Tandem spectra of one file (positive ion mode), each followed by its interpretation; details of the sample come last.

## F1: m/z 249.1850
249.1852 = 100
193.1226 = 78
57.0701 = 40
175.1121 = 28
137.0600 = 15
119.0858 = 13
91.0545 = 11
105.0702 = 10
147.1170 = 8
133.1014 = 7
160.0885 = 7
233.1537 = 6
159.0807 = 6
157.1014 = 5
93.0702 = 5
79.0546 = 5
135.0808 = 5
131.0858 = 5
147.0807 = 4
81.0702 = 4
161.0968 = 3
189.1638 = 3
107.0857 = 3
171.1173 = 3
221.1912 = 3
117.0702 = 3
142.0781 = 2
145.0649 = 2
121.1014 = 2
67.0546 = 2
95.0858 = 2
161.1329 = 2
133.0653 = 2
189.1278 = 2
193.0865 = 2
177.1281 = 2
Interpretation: The ion is C16H25O2+. Observed at 29.9 min.
Peaks: 57.0701 = C4H9+ | 79.0546 = C6H7+ | 81.0702 = C6H9+ | 91.0545 = C7H7+ | 93.0702 = C7H9+ | 105.0702 = C8H9+ | 107.0857 = C8H11+ | 119.0858 = C9H11+ | 131.0858 = C10H11+ | 133.1014 = C10H13+ | 135.0808 = C9H11O+ | 137.0600 = C8H9O2+ | 147.0807 = C10H11O+ | 147.1170 = C11H15+ | 161.0968 = C11H13O+ (C5H12O lost) | 175.1121 = C12H15O+ (C4H10O lost) | 189.1638 = C14H21+ (C2H4O2 lost) | 193.1226 = C12H17O2+ (C4H8 lost) | 233.1537 = C15H21O2+ (CH4 lost) | 249.1852 = precursor

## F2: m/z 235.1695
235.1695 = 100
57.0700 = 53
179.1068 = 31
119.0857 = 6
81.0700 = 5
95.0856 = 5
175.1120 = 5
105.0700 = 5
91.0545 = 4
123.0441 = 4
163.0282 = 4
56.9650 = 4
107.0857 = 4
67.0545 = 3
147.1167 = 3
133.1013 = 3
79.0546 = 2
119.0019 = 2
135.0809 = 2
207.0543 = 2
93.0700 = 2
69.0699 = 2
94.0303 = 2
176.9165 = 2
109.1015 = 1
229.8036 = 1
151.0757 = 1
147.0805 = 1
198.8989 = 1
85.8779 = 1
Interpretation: The ion is C15H23O2+. Observed at 29.9 min.
Peaks: 57.0700 = C4H9+ | 67.0545 = C5H7+ | 79.0546 = C6H7+ | 81.0700 = C6H9+ | 91.0545 = C7H7+ | 95.0856 = C7H11+ | 105.0700 = C8H9+ | 107.0857 = C8H11+ | 119.0857 = C9H11+ | 123.0441 = C7H7O2+ | 133.1013 = C10H13+ | 135.0809 = C9H11O+ | 147.1167 = C11H15+ (C4H8O2 lost) | 175.1120 = C12H15O+ (C3H8O lost) | 179.1068 = C11H15O2+ (C4H8 lost) | 235.1695 = precursor

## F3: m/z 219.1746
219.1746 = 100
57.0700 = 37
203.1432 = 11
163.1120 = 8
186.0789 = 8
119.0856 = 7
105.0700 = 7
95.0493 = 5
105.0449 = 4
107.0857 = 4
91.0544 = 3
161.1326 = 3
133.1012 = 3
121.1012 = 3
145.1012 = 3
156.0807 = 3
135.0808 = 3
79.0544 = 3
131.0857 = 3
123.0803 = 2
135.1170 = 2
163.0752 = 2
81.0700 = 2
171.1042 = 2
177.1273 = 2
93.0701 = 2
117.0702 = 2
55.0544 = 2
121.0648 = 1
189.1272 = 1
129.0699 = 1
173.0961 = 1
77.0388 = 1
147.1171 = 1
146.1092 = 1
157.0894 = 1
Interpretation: The ion is C15H23O+. Possibly formed in the source. Observed at 30.0 min.
Peaks: 55.0544 = C4H7+ | 57.0700 = C4H9+ | 79.0544 = C6H7+ | 81.0700 = C6H9+ | 91.0544 = C7H7+ | 93.0701 = C7H9+ | 95.0493 = C6H7O+ | 105.0700 = C8H9+ | 107.0857 = C8H11+ | 117.0702 = C9H9+ | 119.0856 = C9H11+ | 121.0648 = C8H9O+ (C7H14 lost) | 121.1012 = C9H13+ (C6H10O lost) | 123.0803 = C8H11O+ (C7H12 lost) | 131.0857 = C10H11+ (C5H12O lost) | 133.1012 = C10H13+ (C5H10O lost) | 135.0808 = C9H11O+ (C6H12 lost) | 135.1170 = C10H15+ (C5H8O lost) | 145.1012 = C11H13+ (C4H10O lost) | 161.1326 = C12H17+ (C3H6O lost) | 163.1120 = C11H15O+ (C4H8 lost) | 177.1273 = C12H17O+ (C3H6 lost) | 203.1432 = C14H19O+ (CH4 lost) | 219.1746 = precursor

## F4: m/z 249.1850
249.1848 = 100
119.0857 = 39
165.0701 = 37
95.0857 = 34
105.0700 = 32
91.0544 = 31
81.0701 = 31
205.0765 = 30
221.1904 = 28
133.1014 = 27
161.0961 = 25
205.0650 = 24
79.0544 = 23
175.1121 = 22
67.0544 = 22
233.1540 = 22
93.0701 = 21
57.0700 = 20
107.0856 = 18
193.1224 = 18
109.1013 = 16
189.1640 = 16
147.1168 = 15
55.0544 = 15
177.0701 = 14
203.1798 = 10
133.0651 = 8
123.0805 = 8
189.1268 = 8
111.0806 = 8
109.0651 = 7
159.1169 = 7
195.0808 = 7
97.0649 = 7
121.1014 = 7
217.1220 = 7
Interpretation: The ion is C16H25O2+. Observed at 30.0 min.
Peaks: 55.0544 = C4H7+ | 57.0700 = C4H9+ | 67.0544 = C5H7+ | 79.0544 = C6H7+ | 81.0701 = C6H9+ | 91.0544 = C7H7+ | 93.0701 = C7H9+ | 95.0857 = C7H11+ | 97.0649 = C6H9O+ | 105.0700 = C8H9+ | 107.0856 = C8H11+ | 109.0651 = C7H9O+ | 109.1013 = C8H13+ | 111.0806 = C7H11O+ | 119.0857 = C9H11+ | 121.1014 = C9H13+ | 123.0805 = C8H11O+ | 133.0651 = C9H9O+ | 133.1014 = C10H13+ | 147.1168 = C11H15+ | 159.1169 = C12H15+ (C4H10O2 lost) | 161.0961 = C11H13O+ (C5H12O lost) | 175.1121 = C12H15O+ (C4H10O lost) | 189.1268 = C13H17O+ (C3H8O lost) | 189.1640 = C14H21+ (C2H4O2 lost) | 193.1224 = C12H17O2+ (C4H8 lost) | 203.1798 = C15H23+ (CH2O2 lost) | 221.1904 = C15H25O+ (CO lost) | 233.1540 = C15H21O2+ (CH4 lost) | 249.1848 = precursor

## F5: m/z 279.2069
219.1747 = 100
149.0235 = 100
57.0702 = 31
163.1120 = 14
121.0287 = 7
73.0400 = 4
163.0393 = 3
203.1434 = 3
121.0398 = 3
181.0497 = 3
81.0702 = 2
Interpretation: Ion C16H27N2O2+, likely [M+H]+ of C16H26N2O2; structure open. Class: Benzene and substituted derivatives. Observed at 30.0 min.
Peaks: 57.0702 = C4H9+ | 73.0400 = C2H5N2O+ | 121.0287 = C7H5O2+ | 163.1120 = C11H15O+ | 219.1747 = C15H23O+ (CH4N2O lost)
Possible structures for C16H26N2O2 [M+H]+ (probability): CN(Cc1cc(C(C)(C)C)c(O)c(C(C)(C)C)c1)N=O (in silico), p=0.18 | (3,5-ditert-butyl-4-hydroxyphenyl)methylurea, CC(C)(C)c1cc(CNC(N)=O)cc(C(C)(C)C)c1O, p=0.13 | other, p=0.69

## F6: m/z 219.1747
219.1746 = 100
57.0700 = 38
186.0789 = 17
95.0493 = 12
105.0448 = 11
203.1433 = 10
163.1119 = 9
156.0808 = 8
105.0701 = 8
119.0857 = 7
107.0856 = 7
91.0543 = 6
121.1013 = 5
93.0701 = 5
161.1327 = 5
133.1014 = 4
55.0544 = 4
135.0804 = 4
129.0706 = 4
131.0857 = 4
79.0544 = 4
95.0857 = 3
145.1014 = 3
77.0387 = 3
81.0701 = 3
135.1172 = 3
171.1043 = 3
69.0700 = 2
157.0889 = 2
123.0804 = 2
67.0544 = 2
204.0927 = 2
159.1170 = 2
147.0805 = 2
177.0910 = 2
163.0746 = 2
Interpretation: The ion is C15H23O+. Possibly formed in the source. Observed at 30.0 min.
Peaks: 55.0544 = C4H7+ | 57.0700 = C4H9+ | 67.0544 = C5H7+ | 69.0700 = C5H9+ | 77.0387 = C6H5+ | 79.0544 = C6H7+ | 81.0701 = C6H9+ | 91.0543 = C7H7+ | 93.0701 = C7H9+ | 95.0493 = C6H7O+ | 95.0857 = C7H11+ | 105.0701 = C8H9+ | 107.0856 = C8H11+ | 119.0857 = C9H11+ | 121.1013 = C9H13+ (C6H10O lost) | 123.0804 = C8H11O+ (C7H12 lost) | 131.0857 = C10H11+ (C5H12O lost) | 133.1014 = C10H13+ (C5H10O lost) | 135.0804 = C9H11O+ (C6H12 lost) | 135.1172 = C10H15+ (C5H8O lost) | 145.1014 = C11H13+ (C4H10O lost) | 147.0805 = C10H11O+ (C5H12 lost) | 159.1170 = C12H15+ (C3H8O lost) | 161.1327 = C12H17+ (C3H6O lost) | 163.1119 = C11H15O+ (C4H8 lost) | 203.1433 = C14H19O+ (CH4 lost) | 219.1746 = precursor

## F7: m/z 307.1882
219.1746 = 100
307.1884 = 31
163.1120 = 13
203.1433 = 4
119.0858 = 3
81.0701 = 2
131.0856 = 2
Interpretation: No annotation. Observed at 30.1 min.

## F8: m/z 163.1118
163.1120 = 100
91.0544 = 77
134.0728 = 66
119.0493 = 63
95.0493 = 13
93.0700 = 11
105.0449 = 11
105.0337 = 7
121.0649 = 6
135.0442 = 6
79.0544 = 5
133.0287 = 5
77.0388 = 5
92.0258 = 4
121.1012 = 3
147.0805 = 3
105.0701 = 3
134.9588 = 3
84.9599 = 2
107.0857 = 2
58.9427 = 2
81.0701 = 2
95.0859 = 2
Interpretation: The ion is C11H15O+. Observed at 30.1 min.
Peaks: 77.0388 = C6H5+ (C5H10O lost) | 79.0544 = C6H7+ (C5H8O lost) | 91.0544 = C7H7+ (C4H8O lost) | 93.0700 = C7H9+ (C4H6O lost) | 95.0493 = C6H7O+ (C5H8 lost) | 105.0337 = C7H5O+ (C4H10 lost) | 119.0493 = C8H7O+ (C3H8 lost) | 121.0649 = C8H9O+ (C3H6 lost) | 121.1012 = C9H13+ (C2H2O lost) | 134.0728 = C9H10O+• | 163.1120 = precursor
Possible structures for C11H14O [M+H]+ (probability): 1-(4-propylphenyl)ethanone, CCCc1ccc(C(C)=O)cc1, p=0.29 | other, p=0.71

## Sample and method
Sample origin: Mus musculus
Acquired on: Orbitrap ID-X
Preparation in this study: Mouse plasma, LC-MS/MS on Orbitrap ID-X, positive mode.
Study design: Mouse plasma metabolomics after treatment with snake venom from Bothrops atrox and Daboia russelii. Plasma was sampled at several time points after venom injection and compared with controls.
Run details: method: positive mode, Orbitrap ID-X; treatment: Bothrops atrox venom; time: 1 h; material: plasma
Dataset: Snake Metabolomics bothrops Daboia
